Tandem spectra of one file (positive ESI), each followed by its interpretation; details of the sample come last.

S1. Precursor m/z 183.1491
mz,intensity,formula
100.076,100,C5H10NO+ loss of C5H9N
156.138,68,C9H18NO+ loss of HCN
83.049,11,C5H7O+ loss of C5H12N2
183.149,10,C10H19N2O+ (precursor)
157.142,9,
85.065,8,C5H9O+ loss of C5H10N2
101.079,6,
113.964,3,
84.081,3,
ID: Likely formula C10H18N2O ([M+H]+, ion C10H19N2O+). RT 172 s.

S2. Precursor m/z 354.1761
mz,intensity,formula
105.018,100,C3H5O4+
127.039,89,C6H7O3+
85.028,83,C4H5O2+
145.049,33,C6H9O4+
97.028,31,C5H5O2+
87.008,30,C3H3O3+
109.028,26,C6H5O2+
231.050,26,
159.029,15,C6H7O5+ loss of C8H21NO4
99.044,11,C5H7O2+
81.034,10,C5H5O+
128.042,6,
249.060,6,
86.032,4,
ID: Likely formula C14H24O9 ([M+NH4]+, ion C14H28NO9+). Likely class: Fatty Acyls. RT 149 s.
Structure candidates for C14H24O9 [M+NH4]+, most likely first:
CC(C)CCOC1OC(COC(=O)CC(=O)O)C(O)C(O)C1O (in silico) (0.07)
CCCCCOC1OC(COC(=O)CC(=O)O)C(O)C(O)C1O (in silico) (0.05)
other (0.88)

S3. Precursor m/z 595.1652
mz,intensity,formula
439.102,100,
325.070,92,C18H13O6+
295.059,79,C17H11O5+
409.091,79,
303.049,70,
421.092,69,
307.059,68,C18H11O5+
337.070,68,C19H13O6+
379.081,56,
559.145,55,C27H27O13+ loss of 2 H2O
541.134,53,C27H25O12+ loss of 3 H2O
391.090,52,
397.092,50,
349.071,50,
ID: Tentative: Vicenin 2 (C27H30O15, [M+H]+), O=c1cc(-c2ccc(O)cc2)oc2c(C3OC(CO)C(O)C(O)C3O)c(O)c(C3OC(CO)C(O)C(O)C3O)c(O)c12, or a close isomer. Alternative with the same formula: 5,7-dihydroxy-3-(4-hydroxyphenyl)-6,8-bis[3,4,5-trihydroxy-6-(hydroxymethyl)oxan-2-yl]chromen-4-one (O=c1c(-c2ccc(O)cc2)coc2c(C3OC(CO)C(O)C(O)C3O)c(O)c(C3OC(CO)C(O)C(O)C3O)c(O)c12). Class: Phenylpropanoids and polyketides > Flavonoids. RT 143 s.

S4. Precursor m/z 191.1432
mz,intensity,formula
191.143,100,C13H19O+ (precursor)
109.101,73,C8H13+ loss of C5H6O
135.080,69,C9H11O+ loss of C4H8
109.065,64,C7H9O+ loss of C6H10
173.133,55,C13H17+ loss of H2O
131.086,38,C10H11+ loss of C3H8O
107.086,38,C8H11+ loss of C5H8O
121.101,37,C9H13+ loss of C4H6O
123.080,28,C8H11O+ loss of C5H8
133.101,27,C10H13+ loss of C3H6O
105.070,22,C8H9+ loss of C5H10O
147.117,18,C11H15+ loss of C2H4O
167.979,15,
145.101,12,C11H13+ loss of C2H6O
ID: Ion formula C13H19O+; adduct and structure open. RT 193 s.

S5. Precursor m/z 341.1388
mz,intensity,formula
137.060,100,C8H9O2+
175.075,29,C11H11O2+ loss of C9H10O3
251.106,26,C17H15O2+ loss of C3H6O3
230.034,24,
187.078,20,
291.101,17,C19H15O3+ loss of CH6O2
279.101,16,C18H15O3+ loss of C2H6O2
221.029,14,
311.127,14,C19H19O4+ loss of CH2O
161.060,12,C10H9O2+ loss of C10H12O3
323.133,11,
199.076,10,C13H11O2+ loss of C7H10O3
138.063,10,
270.088,9,
ID: Ion formula C20H21O5+; adduct and structure open. RT 158 s.

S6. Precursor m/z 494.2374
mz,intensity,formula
209.081,100,C11H13O4+
149.060,36,C9H9O2+
177.055,30,C10H9O3+
181.086,29,C10H13O3+
210.084,15,
153.091,13,C9H13O2+
121.065,12,C8H9O+
93.034,11,C6H5O+
106.041,7,
125.060,6,C7H9O2+
178.059,4,
150.063,4,
182.089,4,
191.070,4,
ID: Likely formula C25H32O9 ([M+NH4]+, ion C25H36NO9+). RT 168 s.
Structure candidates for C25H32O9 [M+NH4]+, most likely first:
COc1cc(C(OC(C)=O)C(C)Oc2c(OC)cc(C=CCO)cc2OC)cc(OC)c1OC (0.12)
other (0.88)

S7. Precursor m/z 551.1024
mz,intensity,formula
303.049,100,C15H11O7+
304.052,19,
127.039,10,C6H7O3+
85.028,9,C4H5O2+
496.132,7,
109.028,6,C6H5O2+
159.029,5,C6H7O5+
303.017,5,
514.143,4,
380.084,4,
81.034,4,C5H5O+
350.074,3,
97.028,3,
392.084,3,
ID: Likely formula C24H22O15 ([M+H]+, ion C24H23O15+). Likely class: Flavonoids. RT 159 s.

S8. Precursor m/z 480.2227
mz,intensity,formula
209.081,100,C11H13O4+
149.060,37,C9H9O2+
177.055,34,C10H9O3+
181.086,29,C10H13O3+
210.085,16,
153.091,14,C9H13O2+
121.065,13,C8H9O+
93.034,11,C6H5O+
106.041,7,
125.060,7,C7H9O2+
150.063,4,
178.058,4,
182.090,4,
191.070,3,
ID: Likely formula C24H30O9 ([M+NH4]+, ion C24H34NO9+). RT 145 s.

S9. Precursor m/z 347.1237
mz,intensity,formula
287.102,100,C15H15N2O4+ loss of C2H4O2
288.105,20,
227.082,14,C13H11N2O2+ loss of C4H8O4
255.076,13,C14H11N2O3+ loss of C3H8O3
259.107,10,C14H15N2O3+ loss of C3H4O3
260.095,9,
256.082,5,
287.073,5,
228.087,4,
330.263,4,
176.071,3,
315.097,2,
ID: Likely formula C17H18N2O6 ([M+H]+, ion C17H19N2O6+). RT 152 s.

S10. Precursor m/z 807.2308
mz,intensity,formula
224.055,100,C10H10NO5+
196.060,62,C9H10NO4+
242.066,24,C10H12NO6+
225.059,13,
181.037,13,C8H7NO4+•
197.064,7,
153.054,6,C8H9O3+
137.047,5,
243.069,3,
ID: Ion formula C32H43N2O22+; adduct and structure open. Likely class: Organooxygen compounds. RT 121 s.
Structure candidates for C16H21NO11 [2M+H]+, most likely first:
COc1ccc2c(c1OC)OC(OC1OC(CO)C(O)C(O)C1O)C(=O)N2O (0.30)
other (0.70)

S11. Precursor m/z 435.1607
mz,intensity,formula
196.060,100,C9H10NO4+
224.055,20,C10H10NO5+
181.037,16,C8H7NO4+•
197.064,11,
225.062,9,
153.055,9,C8H9O3+
137.047,7,
256.081,4,
164.034,3,
238.071,2,
ID: Likely formula C17H23NO11 ([M+NH4]+, ion C17H27N2O11+). RT 141 s.
Structure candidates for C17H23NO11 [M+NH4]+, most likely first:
HDM2BOA-glucoside, COc1ccc2c(c1OC)OC(OC1OC(CO)C(O)C(O)C1O)C(=O)N2OC (0.48)
other (0.52)

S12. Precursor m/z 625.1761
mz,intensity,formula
317.065,100,C16H13O7+
318.069,20,
85.029,11,C4H5O2+
129.055,3,C6H9O3+
302.042,2,
319.071,2,
ID: isorhamnetin-3-O-rutinoside, C28H32O16, [M+H]+, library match (level 2). SMILES COc1cc(-c2oc3cc(O)cc(O)c3c(=O)c2OC2OC(COC3OC(C)C(O)C(O)C3O)C(O)C(O)C2O)ccc1O Could also be Isorhamnetin 3-O-neohesperidoside (COc1cc(-c2oc3cc(O)cc(O)c3c(=O)c2OC2OC(CO)C(O)C(O)C2OC2OC(C)C(O)C(O)C2O)ccc1O). RT 160 s.

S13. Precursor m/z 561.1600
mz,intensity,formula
283.060,100,C16H11O5+
397.092,91,C21H17O8+ loss of C6H12O5
379.081,81,C21H15O7+ loss of C6H14O6
415.102,60,C21H19O9+ loss of C6H10O4
351.086,41,C20H15O6+
85.028,35,C4H5O2+
313.070,26,C17H13O6+
398.095,25,
337.070,25,C19H13O6+
309.074,23,
284.063,21,
380.085,21,
307.059,18,C18H11O5+
416.106,18,
ID: cassiaoccidentalin A, CC1OC(c2c(O)cc3oc(-c4ccc(O)cc4)cc(=O)c3c2O)C(OC2OC(C)C(O)C(O)C2O)C(=O)C1O or a close isomer (C27H28O13, [M+H]+). RT 177 s.
Structure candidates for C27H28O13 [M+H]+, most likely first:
cassiaoccidentalin A, CC1OC(c2c(O)cc3oc(-c4ccc(O)cc4)cc(=O)c3c2O)C(OC2OC(C)C(O)C(O)C2O)C(=O)C1O (0.17)
CC1OC(c2c(O)cc(O)c3c(=O)cc(-c4ccc(O)cc4)oc23)C(OC2OC(C)C(O)C(O)C2O)C(=O)C1O (0.04)
other (0.79)

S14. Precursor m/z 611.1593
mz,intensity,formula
329.065,100,C17H13O7+
85.029,30,C4H5O2+
429.081,25,C21H17O10+ loss of C6H14O6
330.068,22,
447.092,21,C21H19O11+ loss of C6H12O5
411.071,18,
299.054,16,C16H11O6+
302.073,12,
166.050,12,
465.102,12,C21H21O12+ loss of C6H10O4
301.070,12,C16H13O6+
315.050,10,C16H11O7+
303.054,10,
413.087,9,C21H17O9+ loss of C6H14O7
ID: Ion formula C27H31O16+; adduct and structure open. Likely class: Flavonoids. RT 163 s.

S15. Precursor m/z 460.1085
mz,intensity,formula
194.045,100,C9H8NO4+
166.050,89,C8H8NO3+
195.048,12,
167.054,9,
110.060,9,C6H8NO+
212.055,8,C9H10NO5+
97.029,6,C5H5O2+
246.134,6,
123.044,6,C7H7O2+
95.049,6,C6H7O+
138.055,6,C7H8NO2+
86.097,5,C5H12N+
122.060,3,
85.029,3,
ID: Ion formula C18H22NO13+; adduct and structure open. RT 135 s.

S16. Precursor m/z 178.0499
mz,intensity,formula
150.055,100,C8H8NO2+ loss of CO
178.050,36,C9H8NO3+ (precursor)
119.049,12,C8H7O+ loss of CHNO2
122.060,11,C7H8NO+ loss of C2O2
151.059,11,
135.031,10,
165.042,9,
95.049,9,C6H7O+ loss of C3HNO2
164.034,6,C8H6NO3+ loss of CH2
91.054,4,C7H7+ loss of C2HNO3
161.096,3,
141.055,3,
145.028,2,
ID: Ion formula C9H8NO3+; adduct and structure open. RT 140 s.

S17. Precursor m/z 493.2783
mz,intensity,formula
493.281,100,C28H37N4O4+ (precursor)
265.086,35,C17H13O3+
155.118,21,C8H15N2O+
251.071,15,C16H11O3+
98.096,14,C6H12N+
229.202,12,C11H25N4O+
119.049,10,C8H7O+
214.195,8,
100.076,8,C5H10NO+
129.139,7,C7H17N2+
112.112,7,C7H14N+
266.094,7,
120.057,6,C8H8O+•
84.082,6,C5H10N+
ID: Likely formula C28H36N4O4 ([M+H]+, ion C28H37N4O4+). RT 183 s.
Structure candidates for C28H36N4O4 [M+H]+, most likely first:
O=C1C2c3cc(ccc3OC2c2ccc(O)cc2)C2CC(O)=NCCCN1CCCCNCCCN2 (0.28)
O=C1CC2NCCCNCCCCN(CCCN1)C(=O)C=Cc1ccc(O)c(c1)Oc1ccc2cc1 (0.17)
O=C1CC2NCCCCNCCCN(CCCN1)C(=O)C1c3cc2ccc3OC1c1ccc(O)cc1 (0.05)
O=C1CC2NCCCNCCCCN(CCCN1)C(=O)C1c3c(cccc32)OC1c1ccc(O)cc1 (0.04)
other (0.46)

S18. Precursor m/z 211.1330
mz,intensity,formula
81.034,100,C5H5O+ loss of C7H14O2
193.122,64,C12H17O2+ loss of H2O
83.086,47,C6H11+ loss of C6H8O3
95.049,45,C6H7O+ loss of C6H12O2
83.049,34,C5H7O+ loss of C7H12O2
211.133,31,C12H19O3+ (precursor)
175.112,30,C12H15O+ loss of 2 H2O
91.054,29,C7H7+ loss of C5H12O3
157.101,28,C12H13+ loss of 3 H2O
81.070,27,C6H9+ loss of C6H10O3
147.117,25,C11H15+ loss of CH2O2 + H2O
119.086,24,C9H11+ loss of C3H8O3
79.054,21,C6H7+ loss of C6H12O3
105.070,21,C8H9+ loss of C4H10O3
ID: Ion formula C12H19O3+; adduct and structure open. RT 184 s.

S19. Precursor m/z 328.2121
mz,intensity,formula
310.201,100,C17H28NO4+ loss of H2O
311.204,26,
282.206,15,C16H28NO3+ loss of CH2O2
250.180,13,C15H24NO2+ loss of C2H6O3
122.060,12,C7H8NO+
250.144,11,C14H20NO3+ loss of C3H10O2
278.175,8,C16H24NO3+ loss of CH6O2
140.071,8,C7H10NO2+ loss of C10H20O3
260.168,6,
232.173,5,
264.163,4,
109.102,4,
85.066,4,C5H9O+
251.188,4,
ID: Ion formula C17H30NO5+; adduct and structure open. RT 199 s.

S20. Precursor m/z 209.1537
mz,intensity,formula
109.065,100,C7H9O+ loss of C6H12O
135.080,32,C9H11O+ loss of C4H10O
191.143,29,C13H19O+ loss of H2O
109.101,15,C8H13+ loss of C5H8O2
84.960,12,
123.080,11,C8H11O+ loss of C5H10O
209.153,9,C13H21O2+ (precursor)
173.132,9,C13H17+ loss of 2 H2O
131.086,8,C10H11+ loss of C3H10O2
110.068,7,
107.086,7,C8H11+ loss of C5H10O2
95.086,5,C7H11+ loss of C6H10O2
192.147,5,
133.101,4,C10H13+ loss of C3H8O2
ID: Ion formula C13H21O2+; adduct and structure open. RT 194 s.

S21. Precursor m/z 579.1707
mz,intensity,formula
397.092,100,C21H17O8+ loss of C6H14O6
283.060,90,C16H11O5+
415.102,81,C21H19O9+ loss of C6H12O5
379.081,77,
351.086,37,C20H15O6+
85.028,30,C4H5O2+
398.095,26,
433.112,23,C21H21O10+ loss of C6H10O4
313.070,22,C17H13O6+
416.105,22,
380.085,21,
309.075,20,C18H13O5+
284.063,19,
337.070,17,C19H13O6+
ID: [M+H]+ of C27H30O14. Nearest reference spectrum isovitexin 2''-O-rhamnoside, Oc1c(C2OC(CO)C(O)C(O)C2OC2OC(C)C(O)C(O)C2O)c(O)cc2oc(-c3ccc(O)cc3)cc(=O)c12; the fit is partial, so an isomer is as likely. Alternative with the same formula: Vitexin-2''-O-rhamnoside (CC1OC(OC2C(c3c(O)cc(O)c4c(=O)cc(-c5ccc(O)cc5)oc34)OC(CO)C(O)C2O)C(O)C(O)C1O). RT 176 s.

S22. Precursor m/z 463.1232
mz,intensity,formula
299.054,100,C16H11O6+ loss of C6H12O5
395.076,76,C21H15O8+ loss of CH8O3
315.049,53,C16H11O7+ loss of C6H12O4
367.081,43,C20H15O7+ loss of C2H8O4
413.087,40,C21H17O9+ loss of CH6O2
339.086,38,C19H15O6+ loss of C3H8O5
396.079,21,
329.065,21,C17H13O7+ loss of C5H10O4
300.058,21,
313.069,19,
287.054,16,C15H11O6+ loss of C7H12O5
325.070,16,C18H13O6+ loss of C4H10O5
409.092,14,C22H17O8+ loss of 3 H2O
427.102,13,C22H19O9+ loss of 2 H2O
ID: Ion formula C22H23O11+; adduct and structure open. RT 179 s.

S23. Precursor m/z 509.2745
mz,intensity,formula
509.276,100,C28H37N4O5+ (precursor)
129.139,60,C7H17N2+
112.112,50,C7H14N+
364.118,35,C21H18NO5+ loss of C7H19N3
435.191,21,C25H27N2O5+ loss of C3H10N2
347.124,15,
365.122,13,
84.081,13,C5H10N+
436.195,9,
307.060,9,C18H11O5+
329.113,8,C17H17N2O5+ loss of C11H20N2
155.118,8,C8H15N2O+
492.250,7,C28H34N3O5+ loss of NH3
366.134,7,C21H20NO5+ loss of C7H17N3
ID: Likely formula C28H36N4O5 ([M+H]+, ion C28H37N4O5+). RT 135 s.

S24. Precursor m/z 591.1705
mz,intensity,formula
313.070,100,C17H13O6+
427.102,46,C22H19O9+ loss of C6H12O5
409.092,42,C22H17O8+ loss of C6H14O6
445.113,34,C22H21O10+ loss of C6H10O4
283.060,30,C16H11O5+
379.081,29,C21H15O7+
85.029,29,C4H5O2+
314.074,27,
299.054,24,C16H11O6+
397.092,18,C21H17O8+ loss of C7H14O6
413.086,17,C21H17O9+ loss of C7H14O5
381.097,16,C21H17O7+
343.081,15,C18H15O7+
351.086,14,C20H15O6+
ID: Likely formula C28H30O14 ([M+H]+, ion C28H31O14+). Likely class: Flavonoids. RT 197 s.

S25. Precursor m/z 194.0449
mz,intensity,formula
166.050,100,C8H8NO3+ loss of CO
110.060,26,C6H8NO+ loss of C3O3
178.050,22,
150.055,17,C8H8NO2+ loss of CO2
138.055,16,C7H8NO2+ loss of C2O2
194.045,15,C9H8NO4+ (precursor)
167.053,11,
95.049,10,C6H7O+ loss of C3HNO3
122.060,6,C7H8NO+ loss of C2O3
123.044,6,C7H7O2+ loss of C2HNO2
151.026,4,
149.047,2,
ID: Ion formula C9H8NO4+; adduct and structure open. RT 125 s.

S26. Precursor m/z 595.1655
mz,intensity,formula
413.086,100,C21H17O9+ loss of C6H14O6
299.054,94,C16H11O6+
395.076,81,
431.097,73,C21H19O10+ loss of C6H12O5
85.029,45,C4H5O2+
367.081,40,C20H15O7+
414.090,27,
329.065,25,C17H13O7+
396.079,20,
449.107,20,C21H21O11+ loss of C6H10O4
339.086,20,C19H15O6+
432.100,18,
300.058,18,
325.070,18,C18H13O6+
ID: Ion formula C27H31O15+; adduct and structure open. RT 177 s.

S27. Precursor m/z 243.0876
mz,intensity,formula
243.088,100,C12H11N4O2+ (precursor)
172.087,16,C10H10N3+ loss of C2HNO2
216.077,15,C11H10N3O2+ loss of HCN
198.185,3,
200.082,3,C11H10N3O+ loss of HNCO
200.164,2,
217.081,2,
198.066,2,C11H8N3O+ loss of CH3NO
168.138,1,
174.103,1,
173.091,1,
218.093,1,
86.097,1,
190.100,1,
ID: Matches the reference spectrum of lumichrome. Formula C12H10N4O2, ion [M+H]+, structure Cc1cc2nc3[nH]c(=O)[nH]c(=O)c3nc2cc1C. RT 163 s.

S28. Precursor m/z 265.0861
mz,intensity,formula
119.049,100,C8H7O+ loss of C9H6O2
120.057,78,C8H8O+•
91.054,45,C7H7+ loss of C10H6O3
265.086,33,C17H13O3+ (precursor)
146.036,23,C9H6O2+•
103.075,17,
145.028,10,C9H5O2+ loss of C8H8O
121.060,8,
247.076,7,C17H11O2+ loss of H2O
117.034,5,C8H5O+ loss of C9H8O2
219.081,5,C16H11O+ loss of CH2O2
237.091,4,C16H13O2+ loss of CO
92.058,3,
191.086,3,
ID: Ion formula C17H13O3+; adduct and structure open. RT 130 s.

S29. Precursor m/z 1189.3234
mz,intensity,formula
431.097,100,C21H19O10+
413.086,76,C21H17O9+
395.076,59,C21H15O8+
299.054,58,C16H11O6+
449.107,54,C21H21O11+
367.081,27,C20H15O7+
432.100,23,
414.090,18,
329.065,14,C17H13O7+
85.028,13,C4H5O2+
396.079,13,
450.111,13,
287.054,10,C15H11O6+
300.057,10,
ID: Ion formula C54H61O30+; adduct and structure open. Likely class: Flavonoids. RT 164 s.

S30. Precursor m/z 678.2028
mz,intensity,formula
299.054,100,C16H11O6+
174.076,74,C7H12NO4+
329.065,72,C17H13O7+
532.145,66,C25H26NO12+ loss of C6H10O4
496.124,64,C25H22NO10+ loss of C6H14O6
339.050,61,C18H11O7+
341.066,39,C18H13O7+
327.049,36,C17H11O7+
359.076,29,C18H15O8+
533.148,23,
300.058,22,
497.127,20,
313.069,18,
85.029,18,C4H5O2+
ID: Likely formula C31H35NO16 ([M+H]+, ion C31H36NO16+). RT 173 s.

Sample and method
Sample origin: Zea mays with Bacillus subtilis
MS platform: Q-Exactive
Preparation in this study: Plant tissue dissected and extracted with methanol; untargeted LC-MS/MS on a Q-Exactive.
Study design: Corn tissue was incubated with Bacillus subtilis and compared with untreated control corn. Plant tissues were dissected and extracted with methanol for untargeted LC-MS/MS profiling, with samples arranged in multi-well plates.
Material: corn plant tissue
Treatment: Bacillus subtilis inoculation
Extract: methanol
Title: Corn-Bacillus Interaction V
Keywords: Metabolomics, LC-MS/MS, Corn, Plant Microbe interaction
